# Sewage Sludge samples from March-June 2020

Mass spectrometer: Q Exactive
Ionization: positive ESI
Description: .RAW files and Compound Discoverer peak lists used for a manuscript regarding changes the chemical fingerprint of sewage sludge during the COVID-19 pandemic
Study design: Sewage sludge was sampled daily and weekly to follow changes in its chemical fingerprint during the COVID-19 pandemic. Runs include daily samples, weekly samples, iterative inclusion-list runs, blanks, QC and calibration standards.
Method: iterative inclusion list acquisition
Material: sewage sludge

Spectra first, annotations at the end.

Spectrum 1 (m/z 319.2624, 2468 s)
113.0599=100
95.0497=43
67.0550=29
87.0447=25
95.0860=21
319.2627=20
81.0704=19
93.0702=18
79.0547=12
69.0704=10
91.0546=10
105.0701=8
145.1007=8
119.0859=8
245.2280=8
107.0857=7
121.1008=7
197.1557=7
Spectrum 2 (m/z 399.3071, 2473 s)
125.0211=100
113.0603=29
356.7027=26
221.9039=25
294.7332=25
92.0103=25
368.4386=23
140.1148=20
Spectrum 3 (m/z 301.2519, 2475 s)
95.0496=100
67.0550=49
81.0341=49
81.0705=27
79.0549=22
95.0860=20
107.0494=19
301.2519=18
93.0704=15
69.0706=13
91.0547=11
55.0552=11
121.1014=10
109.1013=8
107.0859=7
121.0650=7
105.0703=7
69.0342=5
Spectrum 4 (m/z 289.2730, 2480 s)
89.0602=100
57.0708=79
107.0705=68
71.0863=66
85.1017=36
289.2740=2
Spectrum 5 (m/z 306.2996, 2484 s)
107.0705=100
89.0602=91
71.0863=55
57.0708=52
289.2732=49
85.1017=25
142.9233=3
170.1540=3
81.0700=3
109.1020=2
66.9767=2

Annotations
1 (319.2624): Ion formula C21H35O2+; adduct and structure open.
Peak assignments: 67.0550 C5H7+ | 69.0704 C5H9+ | 79.0547 C6H7+ | 81.0704 C6H9+ | 87.0447 C4H7O2+ | 91.0546 C7H7+ | 93.0702 C7H9+ | 95.0497 C6H7O+ | 95.0860 C7H11+ | 105.0701 C8H9+ | 107.0857 C8H11+ | 113.0599 C6H9O2+ | 119.0859 C9H11+ | 121.1008 C9H13+ | 145.1007 C11H13+ | 319.2627 precursor
2 (399.3071): Likely formula C21H44O5 ([M+Na]+, ion C21H44NaO5+). Likely class: Organooxygen compounds. This ion alone may not settle the call.
Peak assignments: 113.0603 C6H9O2+
3 (301.2519): Ion formula C21H33O+; adduct and structure open. Confidence 0.99.
Peak assignments: 55.0552 C4H7+ | 67.0550 C5H7+ | 69.0342 C4H5O+ | 69.0706 C5H9+ | 79.0549 C6H7+ | 81.0341 C5H5O+ | 81.0705 C6H9+ | 91.0547 C7H7+ | 93.0704 C7H9+ | 95.0496 C6H7O+ | 95.0860 C7H11+ | 105.0703 C8H9+ | 107.0494 C7H7O+ | 107.0859 C8H11+ | 109.1013 C8H13+ | 121.0650 C8H9O+ | 121.1014 C9H13+ | 301.2519 precursor
Possible structures (probability): 2-[(1E,8Z,11Z)-heptadeca-1,8,11-trienyl]furan, CCCCCC=CCC=CCCCCCC=Cc1ccco1 as [M+H]+ (44%) | 1,4-Epoxy-16-hydroxyheneicos-1,3,12,14-tetraene, CCCCCC(O)C=CC=CCCCCCCCc1ccco1 as [M+H-H2O]+ (9%) | other (47%)
4 (289.2730): Likely formula C17H36O3 ([M+H]+, ion C17H37O3+). Likely class: Organooxygen compounds.
Peak assignments: 57.0708 C4H9+ | 71.0863 C5H11+ | 85.1017 C6H13+ | 107.0705 C4H11O3+ | 289.2740 precursor
Possible structures for C17H36O3 [M+H]+ (probability): 2-(2-tridecoxyethoxy)ethanol, CCCCCCCCCCCCCOCCOCCO (27%) | other (73%)
5 (306.2996): Likely formula C17H36O3 ([M+NH4]+, ion C17H40NO3+). Likely class: Organooxygen compounds.
Peak assignments: 57.0708 C4H9+ | 71.0863 C5H11+ | 85.1017 C6H13+ | 107.0705 C4H11O3+
Possible structures for C17H36O3 [M+NH4]+ (probability): 2-(2-tridecoxyethoxy)ethanol, CCCCCCCCCCCCCOCCOCCO (16%) | other (84%)
